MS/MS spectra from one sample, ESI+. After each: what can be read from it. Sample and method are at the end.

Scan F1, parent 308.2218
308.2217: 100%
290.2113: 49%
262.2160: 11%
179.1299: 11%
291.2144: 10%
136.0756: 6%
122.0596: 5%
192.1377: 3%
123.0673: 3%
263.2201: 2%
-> C18H30NO3+; most likely C18H29NO3 as [M+H]+. No structure assigned. Class: Pyridines and derivatives. RT 7.0 min.
Annotated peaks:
- m/z 308.2217 precursor
- m/z 290.2113 C18H28NO2+ (H2O lost)
- m/z 262.2160 C17H28NO+ (CH2O2 lost)
- m/z 192.1377 C12H18NO+ (C6H12O2 lost)
- m/z 179.1299 C11H17NO+•
- m/z 136.0756 C8H10NO+ (C10H20O2 lost)
- m/z 122.0596 C7H8NO+ (C11H22O2 lost)

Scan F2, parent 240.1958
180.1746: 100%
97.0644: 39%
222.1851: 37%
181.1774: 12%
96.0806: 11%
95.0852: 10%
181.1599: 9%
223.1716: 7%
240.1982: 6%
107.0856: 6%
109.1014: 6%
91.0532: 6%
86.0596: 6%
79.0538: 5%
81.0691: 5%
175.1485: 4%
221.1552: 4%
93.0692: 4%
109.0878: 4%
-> Composition C14H26NO2+; not identified further. RT 7.0 min.
Annotated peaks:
- m/z 240.1982 precursor
- m/z 222.1851 C14H24NO+ (H2O lost)
- m/z 180.1746 C12H22N+ (C2H4O2 lost)
- m/z 175.1485 C13H19+ (CH7NO2 lost)
- m/z 109.1014 C8H13+ (C6H13NO2 lost)
- m/z 107.0856 C8H11+ (C6H15NO2 lost)
- m/z 97.0644 C6H9O+ (C8H17NO lost)
- m/z 96.0806 C6H10N+ (C8H16O2 lost)
- m/z 95.0852 C7H11+ (C7H15NO2 lost)
- m/z 93.0692 C7H9+ (C7H17NO2 lost)
- m/z 91.0532 C7H7+ (C7H19NO2 lost)
- m/z 86.0596 C4H8NO+ (C10H18O lost)
- m/z 81.0691 C6H9+ (C8H17NO2 lost)
- m/z 79.0538 C6H7+ (C8H19NO2 lost)

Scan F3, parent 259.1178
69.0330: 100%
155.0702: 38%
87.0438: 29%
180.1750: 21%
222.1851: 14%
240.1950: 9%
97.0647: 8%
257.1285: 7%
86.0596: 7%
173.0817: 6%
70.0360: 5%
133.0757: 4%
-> C12H19O6+; most likely C12H18O6 as [M+H]+. No structure assigned. RT 7.0 min.
Annotated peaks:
- m/z 155.0702 C8H11O3+ (C4H8O3 lost)
- m/z 97.0647 C6H9O+ (C6H10O5 lost)
- m/z 87.0438 C4H7O2+ (C8H12O4 lost)
- m/z 69.0330 C4H5O+ (C8H14O5 lost)
Structure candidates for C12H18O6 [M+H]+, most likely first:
- 4,8,12-trimethyl-1,5,9-trioxacyclododecane-2,6,10-trione, CC1CC(=O)OC(C)CC(=O)OC(C)CC(=O)O1 (8%)
- 3,8,12-trimethyl-1,5,9-trioxacyclododecane-2,6,10-trione, CC1CC(=O)OCC(C)C(=O)OC(C)CC(=O)O1 (5%)
- 3-[3-[(Z)-but-2-enoyl]oxybutanoyloxy]butanoic acid, CC=CC(=O)OC(C)CC(=O)OC(C)CC(=O)O (4%)
- something else (83%)

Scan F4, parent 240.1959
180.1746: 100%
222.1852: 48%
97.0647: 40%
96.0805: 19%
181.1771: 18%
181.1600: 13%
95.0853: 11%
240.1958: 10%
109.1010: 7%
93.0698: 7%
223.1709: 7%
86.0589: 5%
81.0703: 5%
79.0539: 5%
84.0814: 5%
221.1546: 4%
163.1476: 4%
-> Composition C14H26NO2+; not identified further. RT 7.1 min.
Annotated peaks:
- m/z 240.1958 precursor
- m/z 222.1852 C14H24NO+ (H2O lost)
- m/z 180.1746 C12H22N+ (C2H4O2 lost)
- m/z 163.1476 C12H19+ (C2H7NO2 lost)
- m/z 109.1010 C8H13+ (C6H13NO2 lost)
- m/z 97.0647 C6H9O+ (C8H17NO lost)
- m/z 96.0805 C6H10N+ (C8H16O2 lost)
- m/z 95.0853 C7H11+ (C7H15NO2 lost)
- m/z 93.0698 C7H9+ (C7H17NO2 lost)
- m/z 86.0589 C4H8NO+ (C10H18O lost)
- m/z 84.0814 C5H10N+ (C9H16O2 lost)
- m/z 81.0703 C6H9+ (C8H17NO2 lost)
- m/z 79.0539 C6H7+ (C8H19NO2 lost)

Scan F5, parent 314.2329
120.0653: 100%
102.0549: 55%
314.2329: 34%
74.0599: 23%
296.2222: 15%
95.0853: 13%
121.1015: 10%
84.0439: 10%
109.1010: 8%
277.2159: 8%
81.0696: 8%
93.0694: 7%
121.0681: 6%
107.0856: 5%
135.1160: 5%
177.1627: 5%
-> Composition C17H32NO4+; not identified further. Class: Carboxylic acids and derivatives. RT 7.1 min.
Annotated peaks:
- m/z 314.2329 precursor
- m/z 296.2222 C17H30NO3+ (H2O lost)
- m/z 177.1627 C13H21+ (C4H11NO4 lost)
- m/z 135.1160 C10H15+ (C7H17NO4 lost)
- m/z 121.1015 C9H13+ (C8H19NO4 lost)
- m/z 120.0653 C4H10NO3+ (C13H22O lost)
- m/z 109.1010 C8H13+
- m/z 107.0856 C8H11+
- m/z 102.0549 C4H8NO2+
- m/z 95.0853 C7H11+
- m/z 93.0694 C7H9+
- m/z 84.0439 C4H6NO+
- m/z 81.0696 C6H9+
- m/z 74.0599 C3H8NO+

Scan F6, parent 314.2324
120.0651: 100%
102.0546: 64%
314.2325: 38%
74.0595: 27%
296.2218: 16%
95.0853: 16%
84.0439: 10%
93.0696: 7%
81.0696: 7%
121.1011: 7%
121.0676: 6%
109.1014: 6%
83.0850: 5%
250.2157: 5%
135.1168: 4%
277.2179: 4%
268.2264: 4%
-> Composition C17H32NO4+; not identified further. Class: Carboxylic acids and derivatives. RT 7.2 min.
Annotated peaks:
- m/z 314.2325 precursor
- m/z 296.2218 C17H30NO3+ (H2O lost)
- m/z 268.2264 C16H30NO2+ (CH2O2 lost)
- m/z 250.2157 C16H28NO+ (CH2O2 + H2O lost)
- m/z 135.1168 C10H15+ (C7H17NO4 lost)
- m/z 121.1011 C9H13+ (C8H19NO4 lost)
- m/z 120.0651 C4H10NO3+ (C13H22O lost)
- m/z 109.1014 C8H13+
- m/z 102.0546 C4H8NO2+
- m/z 95.0853 C7H11+
- m/z 93.0696 C7H9+
- m/z 84.0439 C4H6NO+
- m/z 83.0850 C6H11+
- m/z 81.0696 C6H9+
- m/z 74.0595 C3H8NO+

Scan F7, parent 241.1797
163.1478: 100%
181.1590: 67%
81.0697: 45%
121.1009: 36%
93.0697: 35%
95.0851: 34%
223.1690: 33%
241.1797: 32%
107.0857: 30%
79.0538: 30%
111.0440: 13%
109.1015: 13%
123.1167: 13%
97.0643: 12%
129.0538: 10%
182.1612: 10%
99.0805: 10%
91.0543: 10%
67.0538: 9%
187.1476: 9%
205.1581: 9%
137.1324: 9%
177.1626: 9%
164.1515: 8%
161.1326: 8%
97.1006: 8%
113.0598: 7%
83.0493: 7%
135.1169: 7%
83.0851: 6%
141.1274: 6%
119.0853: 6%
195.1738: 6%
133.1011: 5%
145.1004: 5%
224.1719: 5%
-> Level 3: related to FA 12:1;O, with +C2H2 (+26.0157 Da). (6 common, 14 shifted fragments) Likely C14H24O3, observed as [M+H]+. The scaffold is a hypothesis. RT 7.2 min.
Annotated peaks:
- m/z 241.1797 precursor
- m/z 223.1690 C14H23O2+ (H2O lost)
- m/z 205.1581 C14H21O+ (2 H2O lost)
- m/z 187.1476 C14H19+ (3 H2O lost)
- m/z 181.1590 C12H21O+ (C2H4O2 lost)
- m/z 163.1478 C12H19+ (C2H6O3 lost)
- m/z 161.1326 C12H17+ (C2H8O3 lost)
- m/z 145.1004 C11H13+ (C3H12O3 lost)
- m/z 137.1324 C10H17+ (C4H8O3 lost)
- m/z 135.1169 C10H15+ (C4H10O3 lost)
- m/z 123.1167 C9H15+ (C5H10O3 lost)
- m/z 121.1009 C9H13+ (C5H12O3 lost)
- m/z 119.0853 C9H11+ (C5H14O3 lost)
- m/z 113.0598 C6H9O2+ (C8H16O lost)
- m/z 109.1015 C8H13+ (C6H12O3 lost)
- m/z 107.0857 C8H11+ (C6H14O3 lost)
- m/z 99.0805 C6H11O+ (C8H14O2 lost)
- m/z 97.1006 C7H13+ (C7H12O3 lost)
- m/z 97.0643 C6H9O+ (C8H16O2 lost)
- m/z 95.0851 C7H11+ (C7H14O3 lost)
- m/z 93.0697 C7H9+ (C7H16O3 lost)
- m/z 91.0543 C7H7+ (C7H18O3 lost)
- m/z 83.0851 C6H11+ (C8H14O3 lost)
- m/z 83.0493 C5H7O+ (C9H18O2 lost)
- m/z 81.0697 C6H9+ (C8H16O3 lost)
- m/z 79.0538 C6H7+ (C8H18O3 lost)
- m/z 67.0538 C5H7+ (C9H18O3 lost)

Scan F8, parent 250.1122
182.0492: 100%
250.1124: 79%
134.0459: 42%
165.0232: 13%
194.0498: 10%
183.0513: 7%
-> C11H16N5S+; most likely C11H15N5S as [M+H]+. No structure assigned. RT 7.2 min.
Annotated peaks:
- m/z 250.1124 precursor
- m/z 194.0498 C7H8N5S+ (C4H8 lost)
- m/z 182.0492 C6H8N5S+ (C5H8 lost)
- m/z 165.0232 C6H5N4S+ (C5H11N lost)
- m/z 134.0459 C5H4N5+ (C6H12S lost)
Structure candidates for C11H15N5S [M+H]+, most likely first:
- N-(3-methylbut-2-enyl)-2-methylsulfanyl-7H-purin-6-amine, CSc1nc(NCC=C(C)C)c2[nH]cnc2n1 (34%)
- something else (66%)

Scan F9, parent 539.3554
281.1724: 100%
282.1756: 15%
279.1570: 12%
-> Composition C28H52NaO8+; not identified further. RT 7.2 min.
Annotated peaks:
- m/z 281.1724 C14H26NaO4+
- m/z 279.1570 C14H24NaO4+

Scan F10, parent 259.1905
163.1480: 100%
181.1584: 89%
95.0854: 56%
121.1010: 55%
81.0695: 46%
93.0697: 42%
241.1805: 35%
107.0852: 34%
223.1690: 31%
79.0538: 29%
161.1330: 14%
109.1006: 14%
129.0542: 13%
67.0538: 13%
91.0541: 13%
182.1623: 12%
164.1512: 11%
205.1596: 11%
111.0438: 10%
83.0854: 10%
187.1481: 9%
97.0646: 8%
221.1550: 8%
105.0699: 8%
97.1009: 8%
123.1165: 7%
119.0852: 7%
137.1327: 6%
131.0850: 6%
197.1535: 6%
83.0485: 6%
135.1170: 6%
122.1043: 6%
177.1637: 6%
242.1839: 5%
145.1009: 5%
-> Level 3: related to the [M+H]+ ion of 3-hydroxylauric acid, CCCCCCCCCC(O)CC(=O)O, with +C2H2O (+42.0106 Da). 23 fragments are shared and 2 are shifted. Formula C14H26O4, [M+H]+. The link is tentative. RT 7.3 min.
Annotated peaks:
- m/z 223.1690 C14H23O2+ (2 H2O lost)
- m/z 181.1584 C12H21O+ (C2H6O3 lost)
- m/z 163.1480 C12H19+ (C2H8O4 lost)
- m/z 137.1327 C10H17+ (C4H10O4 lost)
- m/z 135.1170 C10H15+ (C4H12O4 lost)
- m/z 129.0542 C6H9O3+ (C8H18O lost)
- m/z 123.1165 C9H15+ (C5H12O4 lost)
- m/z 121.1010 C9H13+ (C5H14O4 lost)
- m/z 109.1006 C8H13+ (C6H14O4 lost)
- m/z 107.0852 C8H11+ (C6H16O4 lost)
- m/z 105.0699 C8H9+ (C6H18O4 lost)
- m/z 97.1009 C7H13+ (C7H14O4 lost)
- m/z 97.0646 C6H9O+ (C8H18O3 lost)
- m/z 95.0854 C7H11+ (C7H16O4 lost)
- m/z 93.0697 C7H9+ (C7H18O4 lost)
- m/z 91.0541 C7H7+ (C7H20O4 lost)
- m/z 83.0854 C6H11+ (C8H16O4 lost)
- m/z 83.0485 C5H7O+ (C9H20O3 lost)
- m/z 81.0695 C6H9+ (C8H18O4 lost)
- m/z 79.0538 C6H7+ (C8H20O4 lost)

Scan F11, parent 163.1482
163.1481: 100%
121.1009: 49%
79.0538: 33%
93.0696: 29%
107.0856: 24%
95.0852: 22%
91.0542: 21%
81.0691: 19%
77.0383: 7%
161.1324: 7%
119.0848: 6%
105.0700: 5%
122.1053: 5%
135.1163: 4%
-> Composition C12H19+; not identified further. RT 7.3 min.
Annotated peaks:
- m/z 163.1481 precursor
- m/z 135.1163 C10H15+ (C2H4 lost)
- m/z 121.1009 C9H13+ (C3H6 lost)
- m/z 119.0848 C9H11+ (C3H8 lost)
- m/z 107.0856 C8H11+ (C4H8 lost)
- m/z 105.0700 C8H9+ (C4H10 lost)
- m/z 95.0852 C7H11+ (C5H8 lost)
- m/z 93.0696 C7H9+ (C5H10 lost)
- m/z 91.0542 C7H7+ (C5H12 lost)
- m/z 81.0691 C6H9+ (C6H10 lost)
- m/z 79.0538 C6H7+ (C6H12 lost)
- m/z 77.0383 C6H5+ (C6H14 lost)

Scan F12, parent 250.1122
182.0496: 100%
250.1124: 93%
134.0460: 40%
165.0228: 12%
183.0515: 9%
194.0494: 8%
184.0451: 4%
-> C11H16N5S+; most likely C11H15N5S as [M+H]+. No structure assigned. Class: Imidazopyrimidines. RT 7.3 min.
Annotated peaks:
- m/z 250.1124 precursor
- m/z 194.0494 C7H8N5S+ (C4H8 lost)
- m/z 182.0496 C6H8N5S+ (C5H8 lost)
- m/z 165.0228 C6H5N4S+ (C5H11N lost)
- m/z 134.0460 C5H4N5+ (C6H12S lost)
Structure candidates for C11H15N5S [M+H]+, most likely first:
- N-(3-methylbut-2-enyl)-2-methylsulfanyl-7H-purin-6-amine, CSc1nc(NCC=C(C)C)c2[nH]cnc2n1 (34%)
- something else (66%)

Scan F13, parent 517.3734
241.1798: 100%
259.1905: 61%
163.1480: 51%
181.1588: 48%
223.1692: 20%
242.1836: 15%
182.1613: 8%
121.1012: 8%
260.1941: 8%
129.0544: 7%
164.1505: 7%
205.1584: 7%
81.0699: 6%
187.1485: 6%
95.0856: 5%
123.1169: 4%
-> Composition C28H53O8+; not identified further. RT 7.3 min.
Annotated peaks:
- m/z 259.1905 C14H27O4+
- m/z 241.1798 C14H25O3+
- m/z 223.1692 C14H23O2+
- m/z 205.1584 C14H21O+
- m/z 187.1485 C14H19+
- m/z 181.1588 C12H21O+
- m/z 163.1480 C12H19+
- m/z 129.0544 C6H9O3+
- m/z 123.1169 C9H15+
- m/z 121.1012 C9H13+
- m/z 95.0856 C7H11+
- m/z 81.0699 C6H9+

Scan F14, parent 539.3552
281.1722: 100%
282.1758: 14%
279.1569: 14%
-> Composition C28H52NaO8+; not identified further. RT 7.3 min.
Annotated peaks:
- m/z 281.1722 C14H26NaO4+
- m/z 279.1569 C14H24NaO4+

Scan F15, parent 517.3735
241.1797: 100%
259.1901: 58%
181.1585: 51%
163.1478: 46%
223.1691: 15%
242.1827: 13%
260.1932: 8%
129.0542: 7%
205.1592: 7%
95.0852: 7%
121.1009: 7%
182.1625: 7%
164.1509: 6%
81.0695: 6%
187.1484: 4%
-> Composition C28H53O8+; not identified further. RT 7.3 min.
Annotated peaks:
- m/z 259.1901 C14H27O4+
- m/z 241.1797 C14H25O3+
- m/z 223.1691 C14H23O2+
- m/z 205.1592 C14H21O+
- m/z 187.1484 C14H19+
- m/z 181.1585 C12H21O+
- m/z 163.1478 C12H19+
- m/z 129.0542 C6H9O3+
- m/z 121.1009 C9H13+
- m/z 95.0852 C7H11+
- m/z 81.0695 C6H9+

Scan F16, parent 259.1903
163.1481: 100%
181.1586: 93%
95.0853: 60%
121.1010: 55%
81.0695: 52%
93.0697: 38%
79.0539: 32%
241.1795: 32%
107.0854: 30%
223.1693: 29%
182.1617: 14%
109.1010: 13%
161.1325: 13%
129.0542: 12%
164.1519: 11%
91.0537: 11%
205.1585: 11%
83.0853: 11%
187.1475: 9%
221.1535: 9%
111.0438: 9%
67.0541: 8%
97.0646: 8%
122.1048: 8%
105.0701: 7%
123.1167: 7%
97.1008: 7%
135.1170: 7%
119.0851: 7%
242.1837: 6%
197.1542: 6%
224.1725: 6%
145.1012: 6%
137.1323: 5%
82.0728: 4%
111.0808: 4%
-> Level 3: related to the [M+H]+ ion of 3-hydroxylauric acid, CCCCCCCCCC(O)CC(=O)O, with +C2H2O (+42.0106 Da). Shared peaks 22, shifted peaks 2. So [M+H]+ of C14H26O4. Treat the relationship as a lead only. RT 7.3 min.
Annotated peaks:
- m/z 241.1795 C14H25O3+ (H2O lost)
- m/z 223.1693 C14H23O2+ (2 H2O lost)
- m/z 205.1585 C14H21O+ (3 H2O lost)
- m/z 181.1586 C12H21O+ (C2H6O3 lost)
- m/z 163.1481 C12H19+ (C2H8O4 lost)
- m/z 137.1323 C10H17+ (C4H10O4 lost)
- m/z 135.1170 C10H15+ (C4H12O4 lost)
- m/z 129.0542 C6H9O3+ (C8H18O lost)
- m/z 123.1167 C9H15+ (C5H12O4 lost)
- m/z 121.1010 C9H13+ (C5H14O4 lost)
- m/z 111.0808 C7H11O+ (C7H16O3 lost)
- m/z 109.1010 C8H13+ (C6H14O4 lost)
- m/z 107.0854 C8H11+ (C6H16O4 lost)
- m/z 105.0701 C8H9+ (C6H18O4 lost)
- m/z 97.1008 C7H13+ (C7H14O4 lost)
- m/z 97.0646 C6H9O+ (C8H18O3 lost)
- m/z 95.0853 C7H11+ (C7H16O4 lost)
- m/z 93.0697 C7H9+ (C7H18O4 lost)
- m/z 91.0537 C7H7+ (C7H20O4 lost)
- m/z 83.0853 C6H11+ (C8H16O4 lost)
- m/z 81.0695 C6H9+ (C8H18O4 lost)
- m/z 79.0539 C6H7+ (C8H20O4 lost)

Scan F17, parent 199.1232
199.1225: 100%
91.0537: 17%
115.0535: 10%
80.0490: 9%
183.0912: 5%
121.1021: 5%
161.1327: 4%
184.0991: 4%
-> C13H15N2+; most likely C13H14N2 as [M+H]+. No structure assigned. RT 7.4 min.
Annotated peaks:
- m/z 199.1225 precursor
- m/z 184.0991 C12H12N2+•
- m/z 183.0912 C12H11N2+ (CH4 lost)
- m/z 115.0535 C9H7+ (C4H8N2 lost)
- m/z 91.0537 C7H7+ (C6H8N2 lost)
- m/z 80.0490 C5H6N+ (C8H9N lost)
Structure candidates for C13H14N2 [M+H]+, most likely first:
- 2-benzyl-3,5-dimethylpyrazine, Cc1cnc(Cc2ccccc2)c(C)n1 (7%)
- 5-benzyl-2,3-dimethylpyrazine, Cc1ncc(Cc2ccccc2)nc1C (3%)
- something else (90%)

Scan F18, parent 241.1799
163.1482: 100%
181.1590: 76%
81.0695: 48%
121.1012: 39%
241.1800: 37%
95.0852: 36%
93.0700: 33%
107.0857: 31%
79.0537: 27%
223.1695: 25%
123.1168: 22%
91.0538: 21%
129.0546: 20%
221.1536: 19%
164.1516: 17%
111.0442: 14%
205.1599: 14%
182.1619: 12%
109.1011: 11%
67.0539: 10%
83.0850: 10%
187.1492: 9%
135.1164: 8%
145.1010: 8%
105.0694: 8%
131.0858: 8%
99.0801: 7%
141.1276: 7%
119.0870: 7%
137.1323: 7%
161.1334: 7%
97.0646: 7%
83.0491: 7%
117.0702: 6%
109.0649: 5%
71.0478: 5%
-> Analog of FA 12:1;O; mass difference +26.0157, +C2H2. 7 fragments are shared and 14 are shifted. So [M+H]+ of C14H24O3. The link is tentative. RT 7.4 min.
Annotated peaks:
- m/z 241.1800 precursor
- m/z 223.1695 C14H23O2+ (H2O lost)
- m/z 181.1590 C12H21O+ (C2H4O2 lost)
- m/z 163.1482 C12H19+ (C2H6O3 lost)
- m/z 145.1010 C11H13+ (C3H12O3 lost)
- m/z 137.1323 C10H17+ (C4H8O3 lost)
- m/z 135.1164 C10H15+ (C4H10O3 lost)
- m/z 131.0858 C10H11+ (C4H14O3 lost)
- m/z 123.1168 C9H15+ (C5H10O3 lost)
- m/z 121.1012 C9H13+ (C5H12O3 lost)
- m/z 117.0702 C9H9+ (C5H16O3 lost)
- m/z 109.1011 C8H13+ (C6H12O3 lost)
- m/z 109.0649 C7H9O+ (C7H16O2 lost)
- m/z 107.0857 C8H11+ (C6H14O3 lost)
- m/z 105.0694 C8H9+ (C6H16O3 lost)
- m/z 99.0801 C6H11O+ (C8H14O2 lost)
- m/z 97.0646 C6H9O+ (C8H16O2 lost)
- m/z 95.0852 C7H11+ (C7H14O3 lost)
- m/z 93.0700 C7H9+ (C7H16O3 lost)
- m/z 91.0538 C7H7+ (C7H18O3 lost)
- m/z 83.0850 C6H11+ (C8H14O3 lost)
- m/z 83.0491 C5H7O+ (C9H18O2 lost)
- m/z 81.0695 C6H9+ (C8H16O3 lost)
- m/z 79.0537 C6H7+ (C8H18O3 lost)
- m/z 67.0539 C5H7+ (C9H18O3 lost)

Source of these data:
Instrument: impact II
Sample: run type: blank; method: positive mode, impact II
Study: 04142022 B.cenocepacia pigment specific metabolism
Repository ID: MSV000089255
